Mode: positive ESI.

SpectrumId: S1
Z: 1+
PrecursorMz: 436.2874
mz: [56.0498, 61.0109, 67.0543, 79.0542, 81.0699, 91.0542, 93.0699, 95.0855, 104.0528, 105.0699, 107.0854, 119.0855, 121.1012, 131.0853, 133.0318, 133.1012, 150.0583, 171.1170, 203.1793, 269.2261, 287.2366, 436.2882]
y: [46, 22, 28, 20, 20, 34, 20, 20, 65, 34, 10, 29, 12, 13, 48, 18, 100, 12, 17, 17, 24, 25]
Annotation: Likely formula C25H41NO3S ([M+H]+, ion C25H42NO3S+). Class: Carboxylic acids and derivatives. Estimated probability 0.97. RT 3.2 min.
Peak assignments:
  56.0498: C3H6N+
  61.0109: C2H5S+
  67.0543: C5H7+
  79.0542: C6H7+
  81.0699: C6H9+
  91.0542: C7H7+
  93.0699: C7H9+
  95.0855: C7H11+
  104.0528: C4H10NS+
  105.0699: C8H9+
  107.0854: C8H11+
  119.0855: C9H11+
  121.1012: C9H13+
  131.0853: C10H11+
  133.0318: C5H9O2S+
  133.1012: C10H13+
  150.0583: C5H12NO2S+
  171.1170: C13H15+
  203.1793: C15H23+
  269.2261: C20H29+ loss of C5H13NO3S
  287.2366: C20H31O+ loss of C5H11NO2S
  436.2882: C25H42NO3S+ precursor

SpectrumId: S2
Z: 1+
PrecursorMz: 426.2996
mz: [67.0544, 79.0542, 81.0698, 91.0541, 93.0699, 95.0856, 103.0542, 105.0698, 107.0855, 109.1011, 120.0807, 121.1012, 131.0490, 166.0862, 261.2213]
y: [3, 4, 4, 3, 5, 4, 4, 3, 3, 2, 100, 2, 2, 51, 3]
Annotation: Likely formula C27H39NO3 ([M+H]+, ion C27H40NO3+). Class: Carboxylic acids and derivatives. Estimated probability 0.98. RT 3.2 min.
Peak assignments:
  81.0698: C6H9+
  93.0699: C7H9+
  103.0542: C8H7+
  120.0807: C8H10N+
  166.0862: C9H12NO2+

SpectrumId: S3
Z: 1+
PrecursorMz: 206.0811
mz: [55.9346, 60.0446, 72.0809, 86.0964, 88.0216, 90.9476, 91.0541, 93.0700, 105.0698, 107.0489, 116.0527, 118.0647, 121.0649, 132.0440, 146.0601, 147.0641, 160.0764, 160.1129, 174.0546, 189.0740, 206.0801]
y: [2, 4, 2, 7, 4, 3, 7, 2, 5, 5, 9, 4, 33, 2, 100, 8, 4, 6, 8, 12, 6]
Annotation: Likely formula C11H11NO3 ([M+H]+, ion C11H12NO3+). Estimated probability 0.86. RT 7.1 min.
Peak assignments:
  91.0541: C7H7+ loss of C4H5NO3
  105.0698: C8H9+ loss of C3H3NO3
  107.0489: C7H7O+ loss of C4H5NO2
  118.0647: C8H8N+ loss of C3H4O3
  121.0649: C8H9O+ loss of C3H3NO2
  146.0601: C9H8NO+ loss of C2H4O2
  160.0764: C10H10NO+ loss of CH2O2
  174.0546: C10H8NO2+ loss of CH4O
  206.0801: C11H12NO3+ precursor

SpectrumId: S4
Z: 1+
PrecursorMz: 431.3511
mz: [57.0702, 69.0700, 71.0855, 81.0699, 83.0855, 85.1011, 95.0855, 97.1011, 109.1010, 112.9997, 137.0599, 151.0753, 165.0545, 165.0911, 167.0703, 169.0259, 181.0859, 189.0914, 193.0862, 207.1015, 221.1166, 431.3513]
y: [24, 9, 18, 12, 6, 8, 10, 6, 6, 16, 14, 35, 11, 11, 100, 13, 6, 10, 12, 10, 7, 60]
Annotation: The ion is C28H47O3+. Estimated probability 0.99. RT 4.0 min.
Peak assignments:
  57.0702: C4H9+
  69.0700: C5H9+
  71.0855: C5H11+
  81.0699: C6H9+
  83.0855: C6H11+
  85.1011: C6H13+
  95.0855: C7H11+
  97.1011: C7H13+
  109.1010: C8H13+
  137.0599: C8H9O2+
  151.0753: C9H11O2+
  165.0545: C9H9O3+
  165.0911: C10H13O2+
  167.0703: C9H11O3+
  181.0859: C10H13O3+
  189.0914: C12H13O2+
  193.0862: C11H13O3+
  207.1015: C12H15O3+
  221.1166: C13H17O3+
  431.3513: C28H47O3+ precursor

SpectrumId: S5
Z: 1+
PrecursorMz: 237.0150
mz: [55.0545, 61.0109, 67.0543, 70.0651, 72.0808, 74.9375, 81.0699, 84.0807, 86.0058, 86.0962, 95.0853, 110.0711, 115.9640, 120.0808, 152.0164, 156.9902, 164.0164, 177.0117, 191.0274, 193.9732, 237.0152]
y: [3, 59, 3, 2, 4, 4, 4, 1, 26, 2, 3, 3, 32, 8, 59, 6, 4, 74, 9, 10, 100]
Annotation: Likely formula C10H8N2OS2 ([M+H]+, ion C10H9N2OS2+). Class: Benzothiazoles. Estimated probability 0.94. RT 5.7 min.
Peak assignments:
  61.0109: C2H5S+ loss of C8H4N2OS
  86.0058: C3H4NS+ loss of C7H5NOS
  152.0164: C7H6NOS+ loss of C3H3NS
  164.0164: C8H6NOS+ loss of C2H3NS
  177.0117: C8H5N2OS+ loss of C2H4S
  191.0274: C9H7N2OS+ loss of CH2S
  237.0152: C10H9N2OS2+ precursor
Chance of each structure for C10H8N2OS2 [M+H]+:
  2-(4,5-dihydro-1,3-thiazol-2-yl)-1,3-benzothiazol-6-ol, Oc1ccc2nc(C3=NCCS3)sc2c1: 52%
  2-(4,5-dihydro-1,3-thiazol-2-yl)-1,2-benzothiazol-3-one, O=c1c2ccccc2sn1C1=NCCS1: 4%
  2-(4,5-dihydro-1,3-thiazol-2-yl)-1,3-benzothiazol-4-ol, Oc1cccc2sc(C3=NCCS3)nc12: 4%
  none of these: 40%

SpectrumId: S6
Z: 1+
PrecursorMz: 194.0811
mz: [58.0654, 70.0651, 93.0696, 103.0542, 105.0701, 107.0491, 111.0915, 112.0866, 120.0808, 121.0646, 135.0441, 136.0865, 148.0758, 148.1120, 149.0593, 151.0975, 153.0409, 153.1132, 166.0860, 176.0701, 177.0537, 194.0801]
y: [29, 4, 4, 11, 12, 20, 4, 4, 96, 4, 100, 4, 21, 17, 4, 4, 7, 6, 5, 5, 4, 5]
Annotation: Likely formula C10H11NO3 ([M+H]+, ion C10H12NO3+). Estimated probability 0.93. RT 3.5 min.
Peak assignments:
  58.0654: C3H8N+ loss of C7H4O3
  93.0696: C7H9+ loss of C3H3NO3
  103.0542: C8H7+ loss of C2H5NO3
  105.0701: C8H9+ loss of C2H3NO3
  107.0491: C7H7O+ loss of C3H5NO2
  120.0808: C8H10N+ loss of C2H2O3
  135.0441: C8H7O2+ loss of C2H5NO
  148.0758: C9H10NO+ loss of CH2O2
  149.0593: C9H9O2+ loss of CH3NO
  166.0860: C9H12NO2+ loss of CO
  176.0701: C10H10NO2+ loss of H2O
  194.0801: C10H12NO3+ precursor
Chance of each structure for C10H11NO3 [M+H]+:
  N-Formyl-phenylalanine, O=CNC(Cc1ccccc1)C(=O)O: 21%
  Phenylacetylglycine, O=C(O)CNC(=O)Cc1ccccc1: 4%
  none of these: 75%

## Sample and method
Species: Mus musculus
Mass spectrometer: Q Exactive
Study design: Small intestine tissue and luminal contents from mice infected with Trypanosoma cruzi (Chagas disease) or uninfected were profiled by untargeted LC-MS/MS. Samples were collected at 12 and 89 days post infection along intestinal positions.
Sample: time: 12 days post infection; treatment: uninfected control; method: C8 reverse phase, positive mode, Q Exactive ddMS2; material: small intestine contents
Study: Mice GIMap Small-Intestine Positive
Repository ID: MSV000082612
